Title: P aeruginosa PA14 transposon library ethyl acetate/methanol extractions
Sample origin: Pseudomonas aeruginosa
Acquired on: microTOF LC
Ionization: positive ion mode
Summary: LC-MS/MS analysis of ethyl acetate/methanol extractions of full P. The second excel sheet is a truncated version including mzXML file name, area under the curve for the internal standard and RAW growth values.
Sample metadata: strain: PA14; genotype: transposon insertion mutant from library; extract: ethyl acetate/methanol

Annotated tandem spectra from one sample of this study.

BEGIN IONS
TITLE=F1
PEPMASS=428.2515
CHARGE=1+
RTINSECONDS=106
244.1302 999 C10H18N3O4+
147.0758 267 C5H11N2O3+
157.1315 143
130.0543 120
245.1307 119
86.0977 87 C5H12N+
101.0746 83
227.1024 66 C10H15N2O4+
197.1296 50 C10H17N2O2+
216.1217 49
314.1335 49 C13H20N3O6+
217.1235 45 C14H17O2+
213.1305 42
215.1483 41 C9H19N4O2+
242.0626 41
282.1987 41 C18H24N3+
186.1227 39
195.1080 39
END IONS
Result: Ion C19H34N5O6+, likely [M+H]+ of C19H33N5O6; structure open. Class: Polypeptides.
Ranked candidates for C19H33N5O6 [M+H]+: CCC(C)C(NC(=O)C(C)N)C(=O)N1CCCC1C(=O)NC(CCC(N)=O)C(=O)O (in silico) 0.14; CC(C)CC(NC(=O)C(C)N)C(=O)N1CCCC1C(=O)NC(CCC(N)=O)C(=O)O (in silico) 0.09; something else 0.77

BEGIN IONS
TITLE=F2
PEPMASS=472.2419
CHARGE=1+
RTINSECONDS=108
181.0982 999 C9H13N2O2+
229.1187 667 C10H17N2O4+
454.2277 564 C20H32N5O7+ (loss of H2O)
209.0887 546 C5H13N4O5+
355.1609 536 C15H23N4O6+
208.1085 469 C10H14N3O2+
183.1137 384 C9H15N2O2+
102.0573 345
180.1144 301
70.0683 234
182.1019 219
227.0985 209 C5H15N4O6+
199.1050 196 C4H15N4O5+
344.1933 144
356.1619 142
455.2259 129
215.1389 124 C10H19N2O3+
339.1443 118
END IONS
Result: Ion C20H34N5O8+, likely [M+H]+ of C20H33N5O8; structure open.
Ranked candidates for C20H33N5O8 [M+H]+: CC(C)C(NC(=O)C(CCC(=O)O)NC(=O)C1CCCN1C(=O)C(N)CCC(N)=O)C(=O)O (in silico) 0.12; something else 0.88

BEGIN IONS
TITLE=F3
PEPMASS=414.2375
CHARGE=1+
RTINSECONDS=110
244.1289 999 C10H18N3O4+
147.0758 299 C5H11N2O3+
213.1226 253 C10H17N2O3+
245.1303 174
130.0503 144 C5H8NO3+
143.1189 139 C7H15N2O+
86.0959 129 C5H12N+
227.1019 119 C10H15N2O4+
70.0667 76 C4H8N+
214.1311 29
148.0779 27
131.0528 27
84.0420 25
198.1254 25
298.1033 22
END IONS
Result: Ion C18H32N5O6+, likely [M+H]+ of C18H31N5O6; structure open.
Ranked candidates for C18H31N5O6 [M+H]+: CCC(C)C(NC(=O)CN)C(=O)N1CCCC1C(=O)NC(CCC(N)=O)C(=O)O (in silico) 0.12; CC(C)CC(NC(=O)CN)C(=O)N1CCCC1C(=O)NC(CCC(N)=O)C(=O)O (in silico) 0.08; something else 0.80

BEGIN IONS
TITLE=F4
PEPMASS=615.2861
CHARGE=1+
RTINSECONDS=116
247.1120 999
369.1743 151
181.0954 149
351.1671 142
248.1154 108
222.1188 106 C6H16N5O4+
240.1343 105 C11H18N3O3+
209.0896 102
129.1035 83 C6H13N2O+
466.2269 76
376.1567 62
150.0533 55
615.2830 53 C26H43N6O9S+ (precursor)
249.1164 51
358.1476 46
370.1729 46
286.1410 38
258.1087 37
END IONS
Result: Ion C26H43N6O9S+, likely [M+H]+ of C26H42N6O9S; structure open.
Ranked candidates for C26H42N6O9S [M+H]+: CSCCC(NC(=O)C1CCCN1C(=O)C(CCC(=O)O)NC(=O)C(CCCCN)NC(=O)C1CCC(=O)N1)C(=O)O (in silico) 0.23; something else 0.77

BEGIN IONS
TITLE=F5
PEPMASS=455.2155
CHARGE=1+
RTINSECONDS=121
215.1402 999 C10H19N2O3+
216.1397 139 C14H18NO+
245.1163 127 C15H17O3+
169.1346 94 C9H17N2O+
195.0752 92 C9H11N2O3+
129.0687 66 C10H9+
167.0848 57 C13H11+
229.1154 48 C5H17N4O6+
241.0731 48
170.1340 47
70.0699 42
244.1671 40
213.0829 39
304.1320 39
223.0738 38
86.9812 36
382.1212 36
367.1323 35
END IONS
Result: Ion C20H31N4O8+, likely [M+H]+ of C20H30N4O8; structure open. Class: Polypeptides.
Ranked candidates for C20H30N4O8 [M+H]+: CC(C)C(NC(=O)C1CCCN1C(=O)C(CCC(=O)O)NC(=O)C1CCC(=O)N1)C(=O)O (in silico) 0.22; something else 0.78

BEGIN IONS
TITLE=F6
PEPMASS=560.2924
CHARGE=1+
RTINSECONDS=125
217.1183 999 C9H17N2O4+
231.0971 416 C9H15N2O5+
203.1028 330 C8H15N2O4+
245.1132 84 C10H17N2O5+
232.0942 70
218.1178 69 C13H16NO2+
141.0942 58
199.1071 45 C9H15N2O3+
169.0992 38
204.1041 38
244.1275 38
342.1914 34
101.0682 33
187.0718 32
392.1789 32
140.0691 31
282.1396 31
158.0779 30
END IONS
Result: Ion C24H42N5O10+, likely [M+H]+ of C24H41N5O10; structure open. Class: Polypeptides.
Ranked candidates for C24H41N5O10 [M+H]+: CCC(C)C(NC(=O)C(CCC(=O)O)NC(=O)C(N)C(C)O)C(=O)N1CCCC1C(=O)NC(C(=O)O)C(C)O (in silico) 0.10; CC(C)CC(NC(=O)C(CCC(=O)O)NC(=O)C(N)C(C)O)C(=O)N1CCCC1C(=O)NC(C(=O)O)C(C)O (in silico) 0.04; something else 0.86

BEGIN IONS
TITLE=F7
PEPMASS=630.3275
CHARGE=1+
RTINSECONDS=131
244.1295 999
245.1285 196 C14H17N2O2+
391.1964 141
147.0753 100 C5H11N2O3+
227.1016 77
387.2045 74
217.1333 56 C13H17N2O+
630.3294 56 C30H44N7O8+ (precursor)
456.2626 45
484.2617 45
337.1843 40
612.3152 39
370.1921 37
284.1259 35
485.2500 34
155.0800 32
226.1212 32
195.1194 31
END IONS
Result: Ion C30H44N7O8+, likely [M+H]+ of C30H43N7O8; structure open.
Ranked candidates for C30H43N7O8 [M+H]+: NCCCCC(NC(=O)C1CCC(=O)N1)C(=O)NC(Cc1ccccc1)C(=O)N1CCCC1C(=O)NC(CCC(N)=O)C(=O)O (in silico) 0.23; something else 0.77

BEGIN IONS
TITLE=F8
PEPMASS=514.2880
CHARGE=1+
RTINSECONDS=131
415.2168 999 C18H31N4O7+ (loss of C5H9NO)
284.1249 850 C12H18N3O5+
155.0814 387 C7H11N2O2+
243.1355 363
197.1289 262 C10H17N2O2+
256.1308 220
416.2234 202 C20H34NO8+ (loss of C3H6N4)
169.1316 190
302.1333 184
383.1998 171 C22H27N2O4+
514.2857 149 C23H40N5O8+ (precursor)
285.1264 148
397.2129 143
244.1329 135 C15H18NO2+
159.0806 131 C11H11O+
261.1478 122 C16H21O3+
187.0702 118 C7H11N2O4+
318.1709 107 C18H24NO4+
END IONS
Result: Ion C23H40N5O8+, likely [M+H]+ of C23H39N5O8; structure open.

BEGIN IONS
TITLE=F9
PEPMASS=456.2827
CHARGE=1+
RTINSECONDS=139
226.1195 999 C10H16N3O3+
357.2119 678 C16H29N4O5+ (loss of C5H9NO)
242.1482 498
197.1285 392 C10H17N2O2+
260.1632 306
340.1856 272 C16H26N3O5+
243.1399 270 C16H19O2+
198.1248 244 C9H16N3O2+
244.1339 189 C15H18NO2+
115.0866 181 C5H11N2O+
245.1279 168 C14H17N2O2+
358.2157 159
227.1163 145
157.0598 138 C6H9N2O3+
169.1349 124 C9H17N2O+
263.1380 113
211.1431 111 C11H19N2O2+
343.1956 108 C15H27N4O5+
END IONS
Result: Ion C21H38N5O6+, likely [M+H]+ of C21H37N5O6; structure open.
Ranked candidates for C21H37N5O6 [M+H]+: CC(C)CC(NC(=O)C(CCC(N)=O)NC(=O)C1CCCN1C(=O)C(N)C(C)C)C(=O)O (in silico) 0.15; CCC(C)C(NC(=O)C(CCC(N)=O)NC(=O)C1CCCN1C(=O)C(N)C(C)C)C(=O)O (in silico) 0.05; something else 0.80

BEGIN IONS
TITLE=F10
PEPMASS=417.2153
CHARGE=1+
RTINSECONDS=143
155.0822 999 C7H11N2O2+
127.0866 905 C6H11N2O+
116.0706 210 C5H10NO2+
70.0699 179
120.0837 152
263.1377 77
274.1610 73 C20H20N+
302.1421 72
229.1482 66
217.1316 65
245.1316 57 C19H17+
128.0888 53
85.0425 52
246.1337 50 C11H20NO5+
142.0899 48
286.0889 48
228.1288 44
278.0632 44
END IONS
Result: Ion C21H29N4O5+, likely [M+H]+ of C21H28N4O5; structure open. Class: Polypeptides.
Ranked candidates for C21H28N4O5 [M+H]+: NC(Cc1ccccc1)C(=O)N1CCCC1C(=O)NCC(=O)N1CCCC1C(=O)O 0.34; NCC(=O)N1CCCC1C(=O)NC(Cc1ccccc1)C(=O)N1CCCC1C(=O)O (in silico) 0.12; something else 0.54

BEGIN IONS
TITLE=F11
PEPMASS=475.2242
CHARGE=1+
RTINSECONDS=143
229.1549 999 C11H21N2O3+
171.0762 338 C7H11N2O3+
219.0800 217
172.0767 93
230.1613 83
247.0771 58
153.0627 47
261.1286 38
70.0657 35
360.1843 34
199.0715 30
231.1618 30
104.0541 28
126.0564 27
127.0851 26
260.0688 25
224.1319 24
210.1020 24
END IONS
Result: Ion C20H35N4O7S+, likely [M+H]+ of C20H34N4O7S; structure open.
Ranked candidates for C20H34N4O7S [M+H]+: CCC(C)C(NC(=O)C1CCCN1C(=O)C(CCSC)NC(=O)C(N)CC(=O)O)C(=O)O (in silico) 0.09; CSCCC(NC(=O)C(N)CC(=O)O)C(=O)N1CCCC1C(=O)NC(CC(C)C)C(=O)O (in silico) 0.03; something else 0.88

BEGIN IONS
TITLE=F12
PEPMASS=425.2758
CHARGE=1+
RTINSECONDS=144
211.1448 999 C11H19N2O2+
169.1336 741 C9H17N2O+
197.1279 633 C10H17N2O2+
183.1513 584 C10H19N2O+
70.0683 309
215.1388 266 C10H19N2O3+
212.1500 195
310.2119 181 C16H28N3O3+
72.0831 101
86.0919 83
282.2173 72 C15H28N3O2+
184.1614 66
292.2018 61 C16H26N3O2+
312.1878 58
217.1260 54
301.1382 51
315.1346 51
167.0801 50 C8H11N2O2+
END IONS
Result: Ion C21H37N4O5+, likely [M+H]+ of C21H36N4O5; structure open.
Ranked candidates for C21H36N4O5 [M+H]+: CC(C)CC(N)C(=O)N1CCCC1C(=O)NC(C(=O)N1CCCC1C(=O)O)C(C)C (in silico) 0.14; CCC(C)C(N)C(=O)N1CCCC1C(=O)NC(C(=O)N1CCCC1C(=O)O)C(C)C (in silico) 0.04; something else 0.82

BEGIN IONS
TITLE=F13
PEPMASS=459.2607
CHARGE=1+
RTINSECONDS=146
263.1385 999 C14H19N2O3+
360.1924 615 C19H26N3O4+ (loss of C5H9NO)
197.1305 329
169.1347 264 C9H17N2O+
264.1374 158
170.1358 93
198.1283 89 C14H16N+
126.0504 87
70.0683 76
337.1524 72 C15H21N4O5+
361.1829 71 C18H25N4O4+ (loss of C6H10O)
233.1332 66 C18H17+
336.1466 63
195.1074 60 C5H15N4O4+
166.0873 56 C9H12NO2+
305.0999 55
217.1263 46
167.1335 43
END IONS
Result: Ion C24H35N4O5+, likely [M+H]+ of C24H34N4O5; structure open.
Ranked candidates for C24H34N4O5 [M+H]+: CC(C)C(N)C(=O)N1CCCC1C(=O)N1CCCC1C(=O)NC(Cc1ccccc1)C(=O)O (in silico) 0.23; something else 0.77

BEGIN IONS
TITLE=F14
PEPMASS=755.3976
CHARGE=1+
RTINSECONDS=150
229.1536 999
212.1039 807 C9H14N3O3+
440.2506 557
441.2556 280
184.1116 140 C13H14N+
230.1604 91 C9H20N5O2+
167.0831 86 C8H11N2O2+
397.1392 85
343.2025 79
203.0732 75
195.0753 75
292.1250 75 C9H18N5O6+
213.1015 57 C13H13N2O+
439.2967 57
423.2275 52
317.1548 49
183.1461 47
422.2412 39
END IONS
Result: Ion C33H55N8O12+, likely [M+H]+ of C33H54N8O12; structure open.

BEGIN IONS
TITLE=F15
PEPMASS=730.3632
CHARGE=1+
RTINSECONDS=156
244.1654 999 C11H22N3O3+
730.3580 365 C35H52N7O8S+ (precursor)
217.1355 198
488.2874 156
226.1573 148
340.1347 117
459.2003 94
245.1624 91
147.1104 90
391.2296 36
215.0862 36
487.1995 34
218.1341 33
341.1330 33
257.0930 32
70.0661 27
312.1357 26
167.0798 25
END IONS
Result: Ion C35H52N7O8S+, likely [M+H]+ of C35H51N7O8S; structure open. Class: Polypeptides.
Ranked candidates for C35H51N7O8S [M+H]+: CSCCC(NC(=O)C1CCC(=O)N1)C(=O)N1CCCC1C(=O)NC(Cc1ccccc1)C(=O)N1CCCC1C(=O)NC(CCCCN)C(=O)O (in silico) 0.22; something else 0.78

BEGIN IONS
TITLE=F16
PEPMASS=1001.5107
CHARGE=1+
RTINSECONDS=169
337.2222 999
230.1131 818
365.2164 799
261.1238 596
183.1478 488
594.3244 431
338.2273 314
1001.5113 273 C50H69N10O12+ (precursor)
240.1722 270
302.1457 244
484.3007 225
408.1818 219
155.0849 193 C12H11+
120.0815 178 C8H10N+
252.1299 149
165.0597 143
595.3240 143
772.4072 143
END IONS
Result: Ion C50H69N10O12+, likely [M+H]+ of C50H68N10O12; structure open.
Ranked candidates for C50H68N10O12 [M+H]+: CCC(C)C(NC(=O)C1CCCN1C(=O)CNC(=O)C1CCCN1C(=O)C(Cc1ccccc1)NC(=O)C1CCCN1C(=O)C(N)Cc1ccc(O)cc1)C(=O)N1CCCC1C(=O)NC(CC(N)=O)C(=O)O 0.48; something else 0.52

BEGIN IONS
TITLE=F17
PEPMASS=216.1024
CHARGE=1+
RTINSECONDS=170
198.0925 999 C13H12NO+ (loss of H2O)
216.1014 556 C13H14NO2+ (precursor)
183.0658 272
186.0613 191
162.0515 157
184.0767 149 C12H10NO+ (loss of CH4O)
158.9909 115
173.0731 115
146.0604 112 C9H8NO+ (loss of C4H6O)
94.0626 104
171.0664 101
146.0065 93
199.0931 93
200.0746 84
144.0415 79
176.0711 79 C10H10NO2+ (loss of C3H4)
143.0716 73
159.0626 70
END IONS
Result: The ion is C13H14NO2+.

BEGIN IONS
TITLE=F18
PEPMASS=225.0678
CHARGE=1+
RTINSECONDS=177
179.0616 999 C12H7N2+ (loss of CH2O2)
207.0545 509 C13H7N2O+ (loss of H2O)
225.0640 225 C13H9N2O2+ (precursor)
197.0705 194 C12H9N2O+ (loss of CO)
180.0622 191
174.9844 135
178.0301 115
153.0544 113
169.0796 110
183.0573 101 C11H7N2O+ (loss of C2H2O)
152.0440 93
125.0383 90
155.0611 82 C10H7N2+ (loss of C3H2O2)
171.0495 76
147.0866 70
170.0653 70
200.1068 70
117.0591 68
END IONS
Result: Best structure, with high confidence: phenazine-1-carboxylic acid, O=C(O)c1cccc2nc3ccccc3nc12 (C13H8N2O2, [M+H]+). Class: Diazanaphthalenes.
Ranked candidates for C13H8N2O2 [M+H]+: phenazine-1-carboxylic acid, O=C(O)c1cccc2nc3ccccc3nc12 0.91; something else 0.09

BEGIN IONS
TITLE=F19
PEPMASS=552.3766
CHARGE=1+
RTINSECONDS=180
229.1545 999 C11H21N2O3+
211.1448 522 C11H19N2O2+
183.1510 336 C10H19N2O+
306.2172 125
324.2302 89 C17H30N3O3+
230.1589 84
278.2271 63
413.0377 62
439.2972 60 C27H39N2O3+
342.2405 59
213.1356 55 C9H17N4O2+
255.1550 47 C9H23N2O6+
329.2133 38
114.0923 36
184.1509 36
98.0603 35
86.0979 34
244.1272 33
END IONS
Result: Ion C28H50N5O6+, likely [M+H]+ of C28H49N5O6; structure open.
Ranked candidates for C28H49N5O6 [M+H]+: CC(C)CC(N)C(=O)N1CCCC1C(=O)NC(CC(C)C)C(=O)N1CCCC1C(=O)NC(CC(C)C)C(=O)O 0.33; CCC(C)C(N)C(=O)N1CCCC1C(=O)NC(C(=O)N1CCCC1C(=O)NC(C(=O)O)C(C)CC)C(C)CC (in silico) 0.10; something else 0.57

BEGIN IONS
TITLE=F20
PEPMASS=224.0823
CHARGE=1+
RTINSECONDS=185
179.0602 999 C12H7N2+ (loss of CH3NO)
207.0522 141
180.0624 117
181.0745 70 C12H9N2+ (loss of HNCO)
152.0513 67 C11H6N+ (loss of C2H4N2O)
224.0862 50
196.0878 47 C12H10N3+ (loss of CO)
208.0590 47
171.0611 38
153.0393 31
197.0725 29
149.0333 22
END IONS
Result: Best structure, with high confidence: phenazine-1-carboxamide, NC(=O)c1cccc2nc3ccccc3nc12 (C13H9N3O, [M+H]+). Class: Diazanaphthalenes.
Ranked candidates for C13H9N3O [M+H]+: phenazine-1-carboxamide, NC(=O)c1cccc2nc3ccccc3nc12 0.94; something else 0.06
